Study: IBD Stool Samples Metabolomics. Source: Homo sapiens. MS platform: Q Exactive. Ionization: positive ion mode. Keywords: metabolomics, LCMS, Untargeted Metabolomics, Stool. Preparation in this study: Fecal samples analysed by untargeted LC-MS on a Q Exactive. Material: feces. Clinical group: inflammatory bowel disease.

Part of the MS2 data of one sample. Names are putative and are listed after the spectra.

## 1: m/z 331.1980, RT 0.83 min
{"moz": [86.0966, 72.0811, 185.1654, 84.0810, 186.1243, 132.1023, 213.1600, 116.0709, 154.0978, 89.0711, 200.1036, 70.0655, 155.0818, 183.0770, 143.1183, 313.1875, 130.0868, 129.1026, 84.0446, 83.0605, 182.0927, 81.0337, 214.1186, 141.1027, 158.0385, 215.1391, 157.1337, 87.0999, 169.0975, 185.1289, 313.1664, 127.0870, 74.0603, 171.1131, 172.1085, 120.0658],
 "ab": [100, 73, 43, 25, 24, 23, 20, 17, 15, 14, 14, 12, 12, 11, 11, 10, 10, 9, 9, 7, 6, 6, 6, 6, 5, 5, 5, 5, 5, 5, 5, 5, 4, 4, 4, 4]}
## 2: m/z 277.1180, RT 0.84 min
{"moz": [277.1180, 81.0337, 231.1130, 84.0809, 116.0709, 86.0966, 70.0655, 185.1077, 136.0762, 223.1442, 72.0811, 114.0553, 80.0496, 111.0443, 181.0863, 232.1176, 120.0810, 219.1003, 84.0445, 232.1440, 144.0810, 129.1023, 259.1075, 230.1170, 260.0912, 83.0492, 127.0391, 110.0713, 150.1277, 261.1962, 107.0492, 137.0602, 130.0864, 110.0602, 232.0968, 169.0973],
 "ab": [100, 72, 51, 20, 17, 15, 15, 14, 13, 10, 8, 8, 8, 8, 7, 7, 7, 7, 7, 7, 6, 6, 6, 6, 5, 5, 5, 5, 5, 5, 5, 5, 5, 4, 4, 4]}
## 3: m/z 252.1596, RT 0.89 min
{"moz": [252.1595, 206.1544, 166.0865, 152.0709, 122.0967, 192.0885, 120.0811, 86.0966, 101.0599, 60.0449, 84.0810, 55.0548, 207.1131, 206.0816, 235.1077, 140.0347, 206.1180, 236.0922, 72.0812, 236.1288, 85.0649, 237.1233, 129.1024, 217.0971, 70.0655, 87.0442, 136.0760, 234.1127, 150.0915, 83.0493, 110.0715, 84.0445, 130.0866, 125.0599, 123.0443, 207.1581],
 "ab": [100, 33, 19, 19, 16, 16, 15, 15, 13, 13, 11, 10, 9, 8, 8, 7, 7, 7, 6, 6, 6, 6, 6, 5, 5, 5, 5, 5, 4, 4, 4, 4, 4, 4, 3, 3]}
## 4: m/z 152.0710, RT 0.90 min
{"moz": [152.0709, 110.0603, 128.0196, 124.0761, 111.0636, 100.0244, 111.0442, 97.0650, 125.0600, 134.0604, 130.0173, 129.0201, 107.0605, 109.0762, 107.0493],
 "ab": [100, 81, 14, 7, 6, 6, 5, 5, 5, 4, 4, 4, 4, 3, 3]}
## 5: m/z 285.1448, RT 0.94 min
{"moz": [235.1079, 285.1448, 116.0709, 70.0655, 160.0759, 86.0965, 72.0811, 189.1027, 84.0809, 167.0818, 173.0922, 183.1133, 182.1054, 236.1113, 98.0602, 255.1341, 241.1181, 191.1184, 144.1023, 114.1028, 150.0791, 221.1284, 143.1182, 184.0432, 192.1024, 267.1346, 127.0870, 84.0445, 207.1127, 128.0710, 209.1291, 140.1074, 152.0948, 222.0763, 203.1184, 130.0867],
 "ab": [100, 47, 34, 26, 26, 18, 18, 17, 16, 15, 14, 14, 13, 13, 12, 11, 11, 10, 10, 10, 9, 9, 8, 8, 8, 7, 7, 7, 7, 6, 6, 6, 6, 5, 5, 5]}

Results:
1 (331.1980): Ion C14H27N4O5+, likely [M+H]+ of C14H26N4O5; structure open.
Assigned peaks: 70.0655 C4H8N+ | 72.0811 C4H10N+ | 74.0603 C3H8NO+ | 81.0337 C5H5O+ | 83.0605 C4H7N2+ | 84.0446 C4H6NO+ | 84.0810 C5H10N+ | 86.0966 C5H12N+ | 89.0711 C3H9N2O+ | 116.0709 C5H10NO2+ | 120.0658 C4H10NO3+ | 127.0870 C6H11N2O+ | 129.1026 C6H13N2O+ | 130.0868 C6H12NO2+ | 132.1023 C6H14NO2+ | 141.1027 C7H13N2O+ | 143.1183 C7H15N2O+ | 154.0978 C7H12N3O+ | 155.0818 C7H11N2O2+ | 157.1337 C8H17N2O+ | 169.0975 C8H13N2O2+ | 171.1131 C8H15N2O2+ | 172.1085 C7H14N3O2+ | 182.0927 C8H12N3O2+ | 183.0770 C8H11N2O3+ | 185.1289 C9H17N2O2+ | 185.1654 C10H21N2O+ | 186.1243 C8H16N3O2+ | 200.1036 C8H14N3O3+ | 213.1600 C11H21N2O2+ | 214.1186 C9H16N3O3+ | 215.1391 C10H19N2O3+ | 313.1875 C14H25N4O4+ (H2O lost)
2 (277.1180): Best ion formula, uncertain: C14H17N2O4+.
Assigned peaks: 70.0655 C4H8N+ | 72.0811 C4H10N+ | 80.0496 C5H6N+ | 81.0337 C5H5O+ | 83.0492 C5H7O+ | 84.0445 C4H6NO+ | 84.0809 C5H10N+ | 86.0966 C5H12N+ | 107.0492 C7H7O+ | 110.0602 C6H8NO+ | 111.0443 C6H7O2+ | 114.0553 C5H8NO2+ | 116.0709 C5H10NO2+ | 120.0810 C8H10N+ | 127.0391 C6H7O3+ | 129.1023 C6H13N2O+ | 130.0864 C6H12NO2+ | 136.0762 C8H10NO+ | 137.0602 C8H9O2+ | 144.0810 C10H10N+ | 169.0973 C8H13N2O2+ | 181.0863 C10H13O3+ (C4H4N2O lost) | 185.1077 C12H13N2+ (C2H4O4 lost) | 231.1130 C13H15N2O2+ (CH2O2 lost) | 232.0968 C13H14NO3+ (CH3NO lost) | 259.1075 C14H15N2O3+ (H2O lost) | 277.1180 C14H17N2O4+ (precursor)
3 (252.1596): Composition C14H22NO3+; not identified further.
Assigned peaks: 55.0548 C4H7+ | 60.0449 C2H6NO+ | 70.0655 C4H8N+ | 72.0812 C4H10N+ | 83.0493 C5H7O+ | 84.0445 C4H6NO+ | 84.0810 C5H10N+ | 85.0649 C5H9O+ | 86.0966 C5H12N+ | 87.0442 C4H7O2+ | 101.0599 C5H9O2+ | 120.0811 C8H10N+ | 122.0967 C8H12N+ | 123.0443 C7H7O2+ | 125.0599 C7H9O2+ | 130.0866 C6H12NO2+ | 136.0760 C8H10NO+ | 140.0347 C6H6NO3+ | 150.0915 C9H12NO+ | 152.0709 C8H10NO2+ | 166.0865 C9H12NO2+ (C5H10O lost) | 206.1180 C12H16NO2+ (C2H6O lost) | 206.1544 C13H20NO+ (CH2O2 lost) | 236.1288 C13H18NO3+ (CH4 lost) | 252.1595 C14H22NO3+ (precursor)
4 (152.0710): Composition C8H10NO2+; not identified further. Possibly formed in the source.
Assigned peaks: 97.0650 C6H9O+ (C2HNO lost) | 107.0493 C7H7O+ (CH3NO lost) | 110.0603 C6H8NO+ (C2H2O lost) | 111.0442 C6H7O2+ (C2H3N lost) | 124.0761 C7H10NO+ (CO lost) | 125.0600 C7H9O2+ (HCN lost) | 134.0604 C8H8NO+ (H2O lost) | 152.0709 C8H10NO2+ (precursor)
5 (285.1448): Ion C13H21N2O5+, likely [M+H]+ of C13H20N2O5; structure open.
Assigned peaks: 70.0655 C4H8N+ | 72.0811 C4H10N+ | 84.0445 C4H6NO+ | 84.0809 C5H10N+ | 86.0965 C5H12N+ | 98.0602 C5H8NO+ | 116.0709 C5H10NO2+ | 127.0870 C6H11N2O+ | 128.0710 C6H10NO2+ | 130.0867 C6H12NO2+ | 140.1074 C8H14NO+ | 143.1182 C7H15N2O+ | 144.1023 C7H14NO2+ | 160.0759 C10H10NO+ | 167.0818 C8H11N2O2+ | 173.0922 C7H13N2O3+ | 182.1054 C9H14N2O2+• | 183.1133 C9H15N2O2+ | 189.1027 C11H13N2O+ (C2H8O4 lost) | 191.1184 C11H15N2O+ (C2H6O4 lost) | 192.1024 C11H14NO2+ (C2H7NO3 lost) | 203.1184 C12H15N2O+ (CH6O4 lost) | 207.1127 C11H15N2O2+ (C2H6O3 lost) | 209.1291 C11H17N2O2+ (C2H4O3 lost) | 221.1284 C12H17N2O2+ (CH2O2 + H2O lost) | 222.0763 C11H12NO4+ (C2H9NO lost) | 235.1079 C12H15N2O3+ (CH6O2 lost) | 241.1181 C11H17N2O4+ (C2H4O lost) | 255.1341 C12H19N2O4+ (CH2O lost) | 267.1346 C13H19N2O4+ (H2O lost) | 285.1448 C13H21N2O5+ (precursor)
